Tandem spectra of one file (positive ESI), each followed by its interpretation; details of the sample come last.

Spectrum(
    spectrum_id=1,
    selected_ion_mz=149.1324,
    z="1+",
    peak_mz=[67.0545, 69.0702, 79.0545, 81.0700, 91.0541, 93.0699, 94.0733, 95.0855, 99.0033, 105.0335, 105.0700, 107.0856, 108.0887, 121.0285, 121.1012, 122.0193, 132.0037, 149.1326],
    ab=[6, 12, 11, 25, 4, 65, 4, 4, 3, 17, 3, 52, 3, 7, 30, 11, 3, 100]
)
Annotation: The ion is C11H17+. It comes off at 265 s.
Peaks:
149.1326 = C11H17+ (precursor)
121.1012 = C9H13+ loss of C2H4
107.0856 = C8H11+ loss of C3H6
105.0700 = C8H9+ loss of C3H8
95.0855 = C7H11+ loss of C4H6
93.0699 = C7H9+ loss of C4H8
91.0541 = C7H7+ loss of C4H10
81.0700 = C6H9+ loss of C5H8
79.0545 = C6H7+ loss of C5H10
69.0702 = C5H9+ loss of C6H8
67.0545 = C5H7+ loss of C6H10

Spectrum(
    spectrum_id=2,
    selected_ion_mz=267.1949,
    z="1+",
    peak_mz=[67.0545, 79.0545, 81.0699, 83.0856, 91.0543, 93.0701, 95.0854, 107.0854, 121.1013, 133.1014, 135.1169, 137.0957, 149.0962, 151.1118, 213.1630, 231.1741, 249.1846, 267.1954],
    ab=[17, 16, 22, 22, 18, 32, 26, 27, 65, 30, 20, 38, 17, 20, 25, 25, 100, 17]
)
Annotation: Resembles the [M+H-2H2O]+ spectrum of FA 18:2;O3 (m/z 293.2111); the precursor differs by -C2H2. That gives C16H27O3+. The formula is firmer than the structure. It comes off at 270 s.
Peaks:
267.1954 = C16H27O3+ (precursor)
249.1846 = C16H25O2+ loss of H2O
231.1741 = C16H23O+ loss of 2 H2O
213.1630 = C16H21+ loss of 3 H2O
151.1118 = C10H15O+ loss of C6H12O2
149.0962 = C10H13O+ loss of C6H14O2
137.0957 = C9H13O+ loss of C7H14O2
135.1169 = C10H15+ loss of C6H12O3
133.1014 = C10H13+ loss of C6H14O3
121.1013 = C9H13+ loss of C7H14O3
107.0854 = C8H11+ loss of C8H16O3
95.0854 = C7H11+ loss of C9H16O3
93.0701 = C7H9+ loss of C9H18O3
91.0543 = C7H7+ loss of C9H20O3
83.0856 = C6H11+ loss of C10H16O3
81.0699 = C6H9+ loss of C10H18O3
79.0545 = C6H7+ loss of C10H20O3
67.0545 = C5H7+

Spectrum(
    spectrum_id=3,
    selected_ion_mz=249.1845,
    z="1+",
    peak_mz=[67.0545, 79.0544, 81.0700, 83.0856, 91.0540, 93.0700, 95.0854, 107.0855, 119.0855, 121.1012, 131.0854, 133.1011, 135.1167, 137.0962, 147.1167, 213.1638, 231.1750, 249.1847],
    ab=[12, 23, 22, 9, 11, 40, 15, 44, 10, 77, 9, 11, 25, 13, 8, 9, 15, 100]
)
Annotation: The ion is C16H25O2+. May be an in-source fragment of scan 2. It comes off at 270 s.
Peaks:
249.1847 = C16H25O2+ (precursor)
231.1750 = C16H23O+ loss of H2O
213.1638 = C16H21+ loss of 2 H2O
147.1167 = C11H15+ loss of C5H10O2
137.0962 = C9H13O+ loss of C7H12O
135.1167 = C10H15+ loss of C6H10O2
133.1011 = C10H13+ loss of C6H12O2
131.0854 = C10H11+ loss of C6H14O2
121.1012 = C9H13+ loss of C7H12O2
119.0855 = C9H11+ loss of C7H14O2
107.0855 = C8H11+ loss of C8H14O2
95.0854 = C7H11+ loss of C9H14O2
93.0700 = C7H9+ loss of C9H16O2
91.0540 = C7H7+ loss of C9H18O2
83.0856 = C6H11+ loss of C10H14O2
81.0700 = C6H9+ loss of C10H16O2
79.0544 = C6H7+ loss of C10H18O2
67.0545 = C5H7+ loss of C11H18O2

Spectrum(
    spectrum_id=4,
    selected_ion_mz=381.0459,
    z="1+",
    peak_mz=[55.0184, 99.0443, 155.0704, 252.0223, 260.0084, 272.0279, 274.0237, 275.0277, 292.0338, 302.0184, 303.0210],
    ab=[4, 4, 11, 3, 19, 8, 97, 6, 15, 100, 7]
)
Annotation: The ion is C14H13ClF3N2O5+. It comes off at 261 s.
Peaks:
302.0184 = C13H8ClF3NO2+ loss of CH5NO3
292.0338 = C12H10ClF3NO2+ loss of C2H3NO3
274.0237 = C12H8ClF3NO+ loss of C2H5NO4
272.0279 = C12H9ClF2NO2+ loss of C2H4FNO3
260.0084 = C11H6ClF3NO+ loss of C3H7NO4
155.0704 = C8H11O3+
55.0184 = C3H3O+

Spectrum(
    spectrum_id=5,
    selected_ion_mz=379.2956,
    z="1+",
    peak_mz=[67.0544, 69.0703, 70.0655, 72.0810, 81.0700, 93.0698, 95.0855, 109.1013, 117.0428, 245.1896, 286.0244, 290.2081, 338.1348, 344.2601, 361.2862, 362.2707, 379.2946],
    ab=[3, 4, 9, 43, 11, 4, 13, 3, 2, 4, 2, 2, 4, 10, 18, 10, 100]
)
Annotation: The ion is C22H39N2O3+. It comes off at 268 s.
Peaks:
379.2946 = C22H39N2O3+ (precursor)
362.2707 = C22H36NO3+ loss of NH3
361.2862 = C22H37N2O2+ loss of H2O
344.2601 = C22H34NO2+ loss of H2O + NH3
245.1896 = C17H25O+ loss of C5H14N2O2
109.1013 = C8H13+
95.0855 = C7H11+
93.0698 = C7H9+
81.0700 = C6H9+
72.0810 = C4H10N+
70.0655 = C4H8N+
69.0703 = C5H9+
67.0544 = C5H7+

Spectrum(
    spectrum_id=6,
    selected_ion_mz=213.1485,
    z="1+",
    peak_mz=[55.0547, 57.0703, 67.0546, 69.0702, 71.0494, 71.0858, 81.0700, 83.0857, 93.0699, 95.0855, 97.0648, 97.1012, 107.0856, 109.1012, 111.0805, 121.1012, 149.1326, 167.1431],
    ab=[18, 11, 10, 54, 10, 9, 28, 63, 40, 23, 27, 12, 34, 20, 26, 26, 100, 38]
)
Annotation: Putatively Dodecanedioic acid (C12H22O4, [M+H-H2O]+): O=C(O)CCCCCCCCCCC(=O)O Chain, branch and double-bond positions are not determined. Compound class: Lipids and lipid-like molecules / Fatty Acyls. It comes off at 265 s.
Peaks:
167.1431 = C11H19O+ loss of CH2O2
149.1326 = C11H17+ loss of CH2O2 + H2O
121.1012 = C9H13+ loss of C3H8O3
111.0805 = C7H11O+ loss of C5H10O2
109.1012 = C8H13+ loss of C4H8O3
107.0856 = C8H11+ loss of C4H10O3
97.1012 = C7H13+ loss of C5H8O3
97.0648 = C6H9O+ loss of C6H12O2
95.0855 = C7H11+ loss of C5H10O3
93.0699 = C7H9+ loss of C5H12O3
83.0857 = C6H11+ loss of C6H10O3
81.0700 = C6H9+ loss of C6H12O3
71.0858 = C5H11+ loss of C7H10O3
71.0494 = C4H7O+ loss of C8H14O2
69.0702 = C5H9+ loss of C7H12O3
67.0546 = C5H7+ loss of C7H14O3
57.0703 = C4H9+ loss of C8H12O3
55.0547 = C4H7+ loss of C8H14O3

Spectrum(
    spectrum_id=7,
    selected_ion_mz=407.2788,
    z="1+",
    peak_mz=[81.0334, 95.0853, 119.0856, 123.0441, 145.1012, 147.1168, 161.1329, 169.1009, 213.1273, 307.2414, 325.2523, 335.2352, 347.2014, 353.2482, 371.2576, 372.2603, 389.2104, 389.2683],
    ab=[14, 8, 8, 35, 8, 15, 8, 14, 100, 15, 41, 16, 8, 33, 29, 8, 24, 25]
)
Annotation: The ion is C24H39O5+. It comes off at 276 s.
Peaks:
389.2683 = C24H37O4+ loss of H2O
371.2576 = C24H35O3+ loss of 2 H2O
353.2482 = C24H33O2+ loss of 3 H2O
335.2352 = C24H31O+ loss of H8O4
325.2523 = C23H33O+ loss of CH6O4
307.2414 = C23H31+ loss of CH8O5
213.1273 = C15H17O+ loss of C9H22O4
169.1009 = C13H13+
161.1329 = C12H17+
147.1168 = C11H15+
145.1012 = C11H13+
123.0441 = C7H7O2+
119.0856 = C9H11+
95.0853 = C7H11+
81.0334 = C5H5O+

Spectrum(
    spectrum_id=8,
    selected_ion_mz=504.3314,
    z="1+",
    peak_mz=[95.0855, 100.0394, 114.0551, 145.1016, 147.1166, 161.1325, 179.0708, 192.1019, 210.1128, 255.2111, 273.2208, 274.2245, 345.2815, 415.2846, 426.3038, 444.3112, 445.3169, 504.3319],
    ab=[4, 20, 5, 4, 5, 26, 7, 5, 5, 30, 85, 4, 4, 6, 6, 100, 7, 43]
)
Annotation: Ion C29H46NO6+, likely [M+H]+ of C29H45NO6; structure open. Likely class: Steroids and steroid derivatives. It comes off at 275 s.
Peaks:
504.3319 = C29H46NO6+ (precursor)
444.3112 = C27H42NO4+ loss of C2H4O2
415.2846 = C26H39O4+ loss of C3H7NO2
273.2208 = C19H29O+
255.2111 = C19H27+
210.1128 = C11H16NO3+
192.1019 = C11H14NO2+
179.0708 = C10H11O3+
161.1325 = C12H17+
147.1166 = C11H15+
114.0551 = C5H8NO2+
100.0394 = C4H6NO2+
95.0855 = C7H11+
Candidates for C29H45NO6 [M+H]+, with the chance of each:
CC(=O)OC1CC(C(=O)O)CNC12OC1CC3C4CCC5CC(O)CCC5(C)C4CCC3(C)C1C2C (in silico) (11%)
not listed (89%)

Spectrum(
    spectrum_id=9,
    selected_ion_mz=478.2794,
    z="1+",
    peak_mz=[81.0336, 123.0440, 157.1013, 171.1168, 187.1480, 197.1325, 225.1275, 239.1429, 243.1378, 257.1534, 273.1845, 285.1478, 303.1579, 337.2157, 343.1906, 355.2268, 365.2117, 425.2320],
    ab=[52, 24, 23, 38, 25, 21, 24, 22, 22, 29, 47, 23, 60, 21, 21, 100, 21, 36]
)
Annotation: Ion C26H40NO7+, likely [M+NH4]+ of C26H36O7; structure open. It comes off at 277 s.
Peaks:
425.2320 = C26H33O5+ loss of 2 H2O + NH3
365.2117 = C24H29O3+ loss of C2H11NO4
355.2268 = C23H31O3+ loss of C3H9NO4
343.1906 = C21H27O4+ loss of C5H13NO3
337.2157 = C23H29O2+ loss of C3H11NO5
303.1579 = C18H23O4+ loss of C8H17NO3
285.1478 = C18H21O3+ loss of C8H19NO4
273.1845 = C18H25O2+
257.1534 = C17H21O2+
243.1378 = C16H19O2+
239.1429 = C17H19O+
225.1275 = C16H17O+
197.1325 = C15H17+
187.1480 = C14H19+
171.1168 = C13H15+
157.1013 = C12H13+
123.0440 = C7H7O2+
81.0336 = C5H5O+

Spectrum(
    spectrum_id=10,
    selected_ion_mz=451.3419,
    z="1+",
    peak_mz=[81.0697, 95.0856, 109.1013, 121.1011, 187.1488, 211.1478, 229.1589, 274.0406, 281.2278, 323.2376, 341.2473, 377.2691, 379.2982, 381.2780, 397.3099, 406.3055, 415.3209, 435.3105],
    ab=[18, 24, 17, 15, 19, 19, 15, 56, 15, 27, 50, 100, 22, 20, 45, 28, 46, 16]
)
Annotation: The ion is C27H47O5+. Likely class: Steroids and steroid derivatives. It comes off at 269 s.
Peaks:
435.3105 = C26H43O5+ loss of CH4
415.3209 = C27H43O3+ loss of 2 H2O
406.3055 = C25H42O4+•
397.3099 = C27H41O2+ loss of 3 H2O
381.2780 = C26H37O2+ loss of CH10O3
379.2982 = C27H39O+ loss of H8O4
377.2691 = C23H37O4+ loss of C4H10O
229.1589 = C16H21O+
211.1478 = C16H19+
187.1488 = C14H19+
121.1011 = C9H13+
109.1013 = C8H13+
95.0856 = C7H11+
81.0697 = C6H9+

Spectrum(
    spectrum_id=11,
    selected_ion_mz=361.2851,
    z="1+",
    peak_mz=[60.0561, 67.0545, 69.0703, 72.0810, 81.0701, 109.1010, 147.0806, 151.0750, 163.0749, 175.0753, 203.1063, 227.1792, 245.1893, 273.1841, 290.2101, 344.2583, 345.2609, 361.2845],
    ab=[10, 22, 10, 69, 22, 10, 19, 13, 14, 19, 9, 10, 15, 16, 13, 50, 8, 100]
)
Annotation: The ion is C22H37N2O2+. It comes off at 277 s.
Peaks:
361.2845 = C22H37N2O2+ (precursor)
344.2583 = C22H34NO2+ loss of NH3
290.2101 = C18H28NO2+ loss of C4H9N
273.1841 = C18H25O2+ loss of C4H12N2
245.1893 = C17H25O+ loss of C5H12N2O
227.1792 = C17H23+ loss of C5H14N2O2
203.1063 = C13H15O2+ loss of C9H22N2
175.0753 = C11H11O2+ loss of C11H26N2
163.0749 = C10H11O2+ loss of C12H26N2
151.0750 = C9H11O2+
147.0806 = C10H11O+
109.1010 = C8H13+
81.0701 = C6H9+
72.0810 = C4H10N+
69.0703 = C5H9+
67.0545 = C5H7+

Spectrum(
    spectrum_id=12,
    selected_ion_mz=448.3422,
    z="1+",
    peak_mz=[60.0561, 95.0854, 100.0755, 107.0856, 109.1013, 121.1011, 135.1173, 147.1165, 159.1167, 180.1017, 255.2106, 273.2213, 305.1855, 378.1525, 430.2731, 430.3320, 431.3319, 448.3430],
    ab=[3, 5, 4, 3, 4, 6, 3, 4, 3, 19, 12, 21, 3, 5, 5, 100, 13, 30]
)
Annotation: The ion is C27H46NO4+. Likely class: Steroids and steroid derivatives. It comes off at 257 s.
Peaks:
448.3430 = C27H46NO4+ (precursor)
430.3320 = C27H44NO3+ loss of H2O
273.2213 = C19H29O+ loss of C8H17NO3
255.2106 = C19H27+ loss of C8H19NO4
180.1017 = C10H14NO2+
121.1011 = C9H13+
109.1013 = C8H13+
100.0755 = C5H10NO+
95.0854 = C7H11+

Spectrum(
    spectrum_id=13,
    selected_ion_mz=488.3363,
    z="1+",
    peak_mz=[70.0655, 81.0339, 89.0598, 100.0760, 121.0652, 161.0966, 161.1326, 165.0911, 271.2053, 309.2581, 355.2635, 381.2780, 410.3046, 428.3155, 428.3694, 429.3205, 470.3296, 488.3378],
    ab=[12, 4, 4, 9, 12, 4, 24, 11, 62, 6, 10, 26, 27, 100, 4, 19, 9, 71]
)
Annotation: The ion is C29H46NO5+. Likely class: Steroids and steroid derivatives. It comes off at 278 s.
Peaks:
488.3378 = C29H46NO5+ (precursor)
428.3155 = C27H42NO3+ loss of C2H4O2
410.3046 = C27H40NO2+ loss of C2H6O3
381.2780 = C26H37O2+ loss of C3H9NO3
355.2635 = C24H35O2+ loss of C5H11NO3
309.2581 = C23H33+ loss of C6H13NO5
271.2053 = C19H27O+
165.0911 = C10H13O2+
161.1326 = C12H17+
161.0966 = C11H13O+
121.0652 = C8H9O+
100.0760 = C5H10NO+
70.0655 = C4H8N+

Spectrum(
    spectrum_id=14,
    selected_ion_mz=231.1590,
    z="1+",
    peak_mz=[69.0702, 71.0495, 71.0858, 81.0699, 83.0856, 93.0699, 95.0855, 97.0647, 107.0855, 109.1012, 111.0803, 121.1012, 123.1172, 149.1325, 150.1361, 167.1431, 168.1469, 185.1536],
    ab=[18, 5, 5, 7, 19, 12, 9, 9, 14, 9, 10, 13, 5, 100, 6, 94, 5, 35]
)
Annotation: Ion C12H23O4+, likely [M+H]+ of C12H22O4; structure open. Likely class: Fatty Acyls. It comes off at 266 s.
Peaks:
185.1536 = C11H21O2+ loss of CH2O2
167.1431 = C11H19O+ loss of CH2O2 + H2O
149.1325 = C11H17+ loss of CH6O4
123.1172 = C9H15+ loss of C3H8O4
121.1012 = C9H13+ loss of C3H10O4
111.0803 = C7H11O+ loss of C5H12O3
109.1012 = C8H13+ loss of C4H10O4
107.0855 = C8H11+ loss of C4H12O4
97.0647 = C6H9O+ loss of C6H14O3
95.0855 = C7H11+ loss of C5H12O4
93.0699 = C7H9+ loss of C5H14O4
83.0856 = C6H11+ loss of C6H12O4
81.0699 = C6H9+ loss of C6H14O4
71.0858 = C5H11+ loss of C7H12O4
71.0495 = C4H7O+ loss of C8H16O3
69.0702 = C5H9+ loss of C7H14O4
Candidates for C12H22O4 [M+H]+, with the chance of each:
Dodecanedioic acid, O=C(O)CCCCCCCCCCC(=O)O (40%)
not listed (60%)

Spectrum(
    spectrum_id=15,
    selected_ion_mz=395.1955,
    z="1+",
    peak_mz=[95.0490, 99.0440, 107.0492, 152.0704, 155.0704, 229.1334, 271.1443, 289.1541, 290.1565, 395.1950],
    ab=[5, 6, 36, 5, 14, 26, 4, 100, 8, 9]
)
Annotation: Ion C23H27N2O4+, likely [M+H]+ of C23H26N2O4; structure open. It comes off at 284 s.
Peaks:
395.1950 = C23H27N2O4+ (precursor)
289.1541 = C16H21N2O3+ loss of C7H6O
271.1443 = C16H19N2O2+ loss of C7H8O2
229.1334 = C14H17N2O+ loss of C9H10O3
155.0704 = C8H11O3+
152.0704 = C8H10NO2+
107.0492 = C7H7O+
99.0440 = C5H7O2+
95.0490 = C6H7O+

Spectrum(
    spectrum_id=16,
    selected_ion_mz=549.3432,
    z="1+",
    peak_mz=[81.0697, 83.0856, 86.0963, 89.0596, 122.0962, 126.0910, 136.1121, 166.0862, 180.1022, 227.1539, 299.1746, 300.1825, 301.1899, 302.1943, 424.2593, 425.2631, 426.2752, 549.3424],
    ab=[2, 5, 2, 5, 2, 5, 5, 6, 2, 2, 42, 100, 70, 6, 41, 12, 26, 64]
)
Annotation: Ion C32H45N4O4+, likely [M+H]+ of C32H44N4O4; structure open. Likely class: Tetrapyrroles and derivatives. It comes off at 257 s.
Peaks:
549.3424 = C32H45N4O4+ (precursor)
426.2752 = C25H36N3O3+ loss of C7H9NO
424.2593 = C25H34N3O3+ loss of C7H11NO
301.1899 = C18H25N2O2+
300.1825 = C18H24N2O2+•
299.1746 = C18H23N2O2+
166.0862 = C9H12NO2+
136.1121 = C9H14N+
126.0910 = C7H12NO+
83.0856 = C6H11+

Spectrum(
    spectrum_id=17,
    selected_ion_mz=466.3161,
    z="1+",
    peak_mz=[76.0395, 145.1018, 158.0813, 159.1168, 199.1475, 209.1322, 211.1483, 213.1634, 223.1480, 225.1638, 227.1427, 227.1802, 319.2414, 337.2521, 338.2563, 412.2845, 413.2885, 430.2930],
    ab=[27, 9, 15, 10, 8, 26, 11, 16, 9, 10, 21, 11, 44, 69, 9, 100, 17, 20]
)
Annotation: Putatively glycocholic acid (C26H43NO6, [M+H]+): CC(CCC(=O)NCC(=O)O)C1CCC2C3C(O)CC4CC(O)CCC4(C)C3CC(O)C12C. Belongs to Lipids and lipid-like molecules / Steroids and steroid derivatives. It comes off at 271 s.
Peaks:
430.2930 = C26H40NO4+ loss of 2 H2O
412.2845 = C26H38NO3+ loss of 3 H2O
337.2521 = C24H33O+ loss of C2H11NO5
319.2414 = C24H31+ loss of C2H13NO6
227.1802 = C17H23+
227.1427 = C16H19O+
225.1638 = C17H21+
223.1480 = C17H19+
213.1634 = C16H21+
211.1483 = C16H19+
209.1322 = C16H17+
199.1475 = C15H19+
159.1168 = C12H15+
158.0813 = C7H12NO3+ (piece *C(C)CCC(=O)NCC(=O)O)
145.1018 = C11H13+
76.0395 = C2H6NO2+

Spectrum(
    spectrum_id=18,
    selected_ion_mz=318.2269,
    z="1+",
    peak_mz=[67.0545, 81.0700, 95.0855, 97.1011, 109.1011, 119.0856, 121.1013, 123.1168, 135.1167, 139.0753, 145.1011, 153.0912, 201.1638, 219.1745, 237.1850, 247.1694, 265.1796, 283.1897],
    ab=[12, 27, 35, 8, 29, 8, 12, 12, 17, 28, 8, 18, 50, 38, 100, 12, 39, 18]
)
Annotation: Ion C16H32NO5+, likely [M+NH4]+ of C16H28O5; structure open. It comes off at 276 s.
Peaks:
283.1897 = C16H27O4+ loss of H2O + NH3
265.1796 = C16H25O3+ loss of 2 H2O + NH3
247.1694 = C16H23O2+ loss of H9NO3
237.1850 = C15H25O2+ loss of CH7NO3
219.1745 = C15H23O+ loss of CH9NO4
201.1638 = C15H21+ loss of CH11NO5
153.0912 = C9H13O2+ loss of C7H19NO3
145.1011 = C11H13+ loss of C5H19NO5
139.0753 = C8H11O2+ loss of C8H21NO3
135.1167 = C10H15+ loss of C6H17NO5
123.1168 = C9H15+ loss of C7H17NO5
121.1013 = C9H13+ loss of C7H19NO5
119.0856 = C9H11+ loss of C7H21NO5
109.1011 = C8H13+
97.1011 = C7H13+
95.0855 = C7H11+
81.0700 = C6H9+
67.0545 = C5H7+

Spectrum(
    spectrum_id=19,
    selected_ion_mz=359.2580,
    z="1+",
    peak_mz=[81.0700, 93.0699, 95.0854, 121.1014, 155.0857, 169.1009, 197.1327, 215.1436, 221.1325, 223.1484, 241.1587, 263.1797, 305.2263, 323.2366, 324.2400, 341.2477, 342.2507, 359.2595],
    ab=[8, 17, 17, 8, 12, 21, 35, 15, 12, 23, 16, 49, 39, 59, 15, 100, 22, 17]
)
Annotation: The ion is C23H35O3+. It comes off at 287 s.
Peaks:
359.2595 = C23H35O3+ (precursor)
341.2477 = C23H33O2+ loss of H2O
323.2366 = C23H31O+ loss of 2 H2O
305.2263 = C23H29+ loss of 3 H2O
263.1797 = C20H23+ loss of C3H12O3
241.1587 = C17H21O+ loss of C6H14O2
215.1436 = C15H19O+ loss of C8H16O2
197.1327 = C15H17+ loss of C8H18O3
169.1009 = C13H13+ loss of C10H22O3
155.0857 = C12H11+
121.1014 = C9H13+
95.0854 = C7H11+
93.0699 = C7H9+
81.0700 = C6H9+

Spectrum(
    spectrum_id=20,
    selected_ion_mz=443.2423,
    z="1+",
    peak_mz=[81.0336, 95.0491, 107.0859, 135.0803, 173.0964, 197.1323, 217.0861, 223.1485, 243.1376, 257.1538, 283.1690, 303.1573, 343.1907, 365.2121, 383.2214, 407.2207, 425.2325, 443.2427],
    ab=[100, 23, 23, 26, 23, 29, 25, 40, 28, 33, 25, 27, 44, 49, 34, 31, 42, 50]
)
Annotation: The ion is C26H35O6+. It comes off at 277 s.
Peaks:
443.2427 = C26H35O6+ (precursor)
425.2325 = C26H33O5+ loss of H2O
407.2207 = C26H31O4+ loss of 2 H2O
383.2214 = C24H31O4+ loss of C2H4O2
365.2121 = C24H29O3+ loss of C2H6O3
343.1907 = C21H27O4+ loss of C5H8O2
283.1690 = C19H23O2+ loss of C7H12O4
257.1538 = C17H21O2+ loss of C9H14O4
243.1376 = C16H19O2+
223.1485 = C17H19+
217.0861 = C13H13O3+
197.1323 = C15H17+
173.0964 = C12H13O+
135.0803 = C9H11O+
107.0859 = C8H11+
95.0491 = C6H7O+
81.0336 = C5H5O+

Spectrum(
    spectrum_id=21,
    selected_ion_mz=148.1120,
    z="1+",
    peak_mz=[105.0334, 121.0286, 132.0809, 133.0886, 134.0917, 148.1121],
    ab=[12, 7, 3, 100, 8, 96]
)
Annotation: The ion is C10H14N+. It comes off at 259 s.

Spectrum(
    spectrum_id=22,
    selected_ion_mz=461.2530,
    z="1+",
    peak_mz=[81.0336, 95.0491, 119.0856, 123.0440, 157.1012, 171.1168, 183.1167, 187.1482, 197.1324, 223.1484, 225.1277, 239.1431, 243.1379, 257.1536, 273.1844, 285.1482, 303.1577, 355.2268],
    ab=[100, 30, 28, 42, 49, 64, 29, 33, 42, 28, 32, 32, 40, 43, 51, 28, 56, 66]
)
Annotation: Ion C26H37O7+, likely [M+H]+ of C26H36O7; structure open. It comes off at 277 s.
Peaks:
355.2268 = C23H31O3+ loss of C3H6O4
303.1577 = C18H23O4+ loss of C8H14O3
285.1482 = C18H21O3+ loss of C8H16O4
273.1844 = C18H25O2+ loss of C8H12O5
257.1536 = C17H21O2+
243.1379 = C16H19O2+
239.1431 = C17H19O+
225.1277 = C16H17O+
223.1484 = C17H19+
197.1324 = C15H17+
187.1482 = C14H19+
183.1167 = C14H15+
171.1168 = C13H15+
157.1012 = C12H13+
123.0440 = C7H7O2+
119.0856 = C9H11+
95.0491 = C6H7O+
81.0336 = C5H5O+

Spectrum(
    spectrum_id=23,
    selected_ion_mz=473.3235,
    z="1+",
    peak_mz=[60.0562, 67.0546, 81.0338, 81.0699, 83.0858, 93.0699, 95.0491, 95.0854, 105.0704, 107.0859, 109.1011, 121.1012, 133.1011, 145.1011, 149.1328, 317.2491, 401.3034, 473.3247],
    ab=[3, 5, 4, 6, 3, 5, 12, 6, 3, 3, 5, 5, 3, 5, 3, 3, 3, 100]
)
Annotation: The ion is C27H46NaO5+. Likely class: Steroids and steroid derivatives. This ion alone may not settle the call. It comes off at 263 s.
Peaks:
473.3247 = C27H46NaO5+ (precursor)
317.2491 = C21H33O2+ loss of C6H13NaO3
149.1328 = C11H17+
145.1011 = C11H13+
133.1011 = C10H13+
121.1012 = C9H13+
109.1011 = C8H13+
107.0859 = C8H11+
105.0704 = C8H9+
95.0854 = C7H11+
95.0491 = C6H7O+
93.0699 = C7H9+
83.0858 = C6H11+
81.0699 = C6H9+
81.0338 = C5H5O+
67.0546 = C5H7+

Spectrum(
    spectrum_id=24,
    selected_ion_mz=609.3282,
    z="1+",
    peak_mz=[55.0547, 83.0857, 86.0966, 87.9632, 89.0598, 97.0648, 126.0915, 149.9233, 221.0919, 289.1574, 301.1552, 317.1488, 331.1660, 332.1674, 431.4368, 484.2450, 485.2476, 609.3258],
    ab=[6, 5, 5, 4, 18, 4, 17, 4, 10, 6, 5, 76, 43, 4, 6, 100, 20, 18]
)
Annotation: Ion C33H45N4O7+, likely [M+H]+ of C33H44N4O7; structure open. Likely class: Tetrapyrroles and derivatives. It comes off at 280 s.
Peaks:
609.3258 = C33H45N4O7+ (precursor)
484.2450 = C26H34N3O6+ loss of C7H11NO
331.1660 = C18H23N2O4+
317.1488 = C17H21N2O4+
301.1552 = C17H21N2O3+
221.0919 = C11H13N2O3+
126.0915 = C7H12NO+
97.0648 = C6H9O+
86.0966 = C5H12N+
83.0857 = C6H11+
55.0547 = C4H7+

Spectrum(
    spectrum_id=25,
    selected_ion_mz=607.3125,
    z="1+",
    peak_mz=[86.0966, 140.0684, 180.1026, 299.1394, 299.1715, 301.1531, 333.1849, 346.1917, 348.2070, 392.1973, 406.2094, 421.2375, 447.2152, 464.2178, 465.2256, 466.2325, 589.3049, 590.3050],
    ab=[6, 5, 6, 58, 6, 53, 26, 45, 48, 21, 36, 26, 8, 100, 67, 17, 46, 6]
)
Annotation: Ion C33H43N4O7+, likely [M+H]+ of C33H42N4O7; structure open. Likely class: Tetrapyrroles and derivatives. It comes off at 263 s.
Peaks:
589.3049 = C33H41N4O6+ loss of H2O
466.2325 = C26H32N3O5+ loss of C7H11NO2
465.2256 = C28H33O6+ loss of C5H10N4O
464.2178 = C26H30N3O5+ loss of C7H13NO2
421.2375 = C27H33O4+ loss of C6H10N4O3
406.2094 = C21H30N2O6+•
392.1973 = C23H26N3O3+
348.2070 = C22H26N3O+
346.1917 = C22H24N3O+
333.1849 = C23H25O2+
301.1531 = C17H21N2O3+
299.1715 = C13H23N4O4+
299.1394 = C17H19N2O3+
180.1026 = C10H14NO2+
86.0966 = C5H12N+

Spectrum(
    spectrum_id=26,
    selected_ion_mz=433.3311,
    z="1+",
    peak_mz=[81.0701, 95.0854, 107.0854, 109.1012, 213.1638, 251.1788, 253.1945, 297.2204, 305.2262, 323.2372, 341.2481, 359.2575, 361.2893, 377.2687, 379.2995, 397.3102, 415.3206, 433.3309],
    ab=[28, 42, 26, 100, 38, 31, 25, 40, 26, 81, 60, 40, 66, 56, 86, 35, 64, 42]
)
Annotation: The ion is C27H45O4+. Likely class: Steroids and steroid derivatives. It comes off at 288 s.
Peaks:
433.3309 = C27H45O4+ (precursor)
415.3206 = C27H43O3+ loss of H2O
397.3102 = C27H41O2+ loss of 2 H2O
379.2995 = C27H39O+ loss of 3 H2O
377.2687 = C23H37O4+ loss of C4H8
361.2893 = C27H37+ loss of H8O4
359.2575 = C23H35O3+ loss of C4H10O
213.1638 = C16H21+
109.1012 = C8H13+
107.0854 = C8H11+
95.0854 = C7H11+
81.0701 = C6H9+

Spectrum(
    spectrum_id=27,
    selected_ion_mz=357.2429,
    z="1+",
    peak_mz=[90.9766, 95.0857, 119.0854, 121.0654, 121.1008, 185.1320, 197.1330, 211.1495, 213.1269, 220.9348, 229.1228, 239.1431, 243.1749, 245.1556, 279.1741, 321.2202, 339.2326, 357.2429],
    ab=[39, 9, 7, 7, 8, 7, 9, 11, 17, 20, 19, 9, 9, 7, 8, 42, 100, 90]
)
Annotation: The ion is C23H33O3+. Likely class: Steroids and steroid derivatives. It comes off at 256 s.
Peaks:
357.2429 = C23H33O3+ (precursor)
339.2326 = C23H31O2+ loss of H2O
321.2202 = C23H29O+ loss of 2 H2O
279.1741 = C20H23O+ loss of C3H10O2
243.1749 = C17H23O+ loss of C6H10O2
239.1431 = C17H19O+ loss of C6H14O2
229.1228 = C15H17O2+ loss of C8H16O
213.1269 = C15H17O+ loss of C8H16O2
197.1330 = C15H17+ loss of C8H16O3
185.1320 = C14H17+ loss of C9H16O3
121.1008 = C9H13+
121.0654 = C8H9O+
119.0854 = C9H11+
95.0857 = C7H11+

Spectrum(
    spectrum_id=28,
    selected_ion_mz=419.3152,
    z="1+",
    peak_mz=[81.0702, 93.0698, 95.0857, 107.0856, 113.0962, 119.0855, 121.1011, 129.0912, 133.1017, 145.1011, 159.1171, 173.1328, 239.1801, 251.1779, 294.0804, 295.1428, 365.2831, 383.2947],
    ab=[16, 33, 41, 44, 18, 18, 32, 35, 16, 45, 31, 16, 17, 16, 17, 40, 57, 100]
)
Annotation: The ion is C26H43O4+. Likely class: Steroids and steroid derivatives. It comes off at 254 s.
Peaks:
383.2947 = C26H39O2+ loss of 2 H2O
365.2831 = C26H37O+ loss of 3 H2O
173.1328 = C13H17+
159.1171 = C12H15+
145.1011 = C11H13+
133.1017 = C10H13+
129.0912 = C7H13O2+
121.1011 = C9H13+
119.0855 = C9H11+
113.0962 = C7H13O+
107.0856 = C8H11+
95.0857 = C7H11+
93.0698 = C7H9+
81.0702 = C6H9+

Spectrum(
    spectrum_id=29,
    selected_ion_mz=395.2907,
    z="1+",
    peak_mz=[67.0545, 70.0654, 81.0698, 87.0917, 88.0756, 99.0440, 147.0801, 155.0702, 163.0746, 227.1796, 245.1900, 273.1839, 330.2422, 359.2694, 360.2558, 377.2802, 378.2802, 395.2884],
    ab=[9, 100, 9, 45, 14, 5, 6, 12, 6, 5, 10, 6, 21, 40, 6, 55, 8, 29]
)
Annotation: Ion C22H39N2O4+, likely [M+H]+ of C22H38N2O4; structure open. It comes off at 268 s.
Peaks:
395.2884 = C22H39N2O4+ (precursor)
377.2802 = C22H37N2O3+ loss of H2O
359.2694 = C22H35N2O2+ loss of 2 H2O
330.2422 = C21H32NO2+ loss of CH7NO2
245.1900 = C17H25O+ loss of C5H14N2O3
163.0746 = C10H11O2+
155.0702 = C8H11O3+
147.0801 = C10H11O+
99.0440 = C5H7O2+
88.0756 = C4H10NO+
87.0917 = C4H11N2+
81.0698 = C6H9+
70.0654 = C4H8N+
67.0545 = C5H7+

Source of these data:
Organism: Homo sapiens
MS platform: Q Exactive
Preparation in this study: Fecal samples (200 mg in 1 ml) extracted and analysed by C18 reversed-phase UHPLC on a Thermo Q Exactive in positive mode.
Study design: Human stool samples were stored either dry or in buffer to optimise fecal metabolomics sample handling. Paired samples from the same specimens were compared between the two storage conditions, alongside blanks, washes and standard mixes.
Material: stool
Treatment: stored in buffer
Method: C18 RP UHPLC positive, Q Exactive
Data set: Neurogerm Core buffer-stored samples.
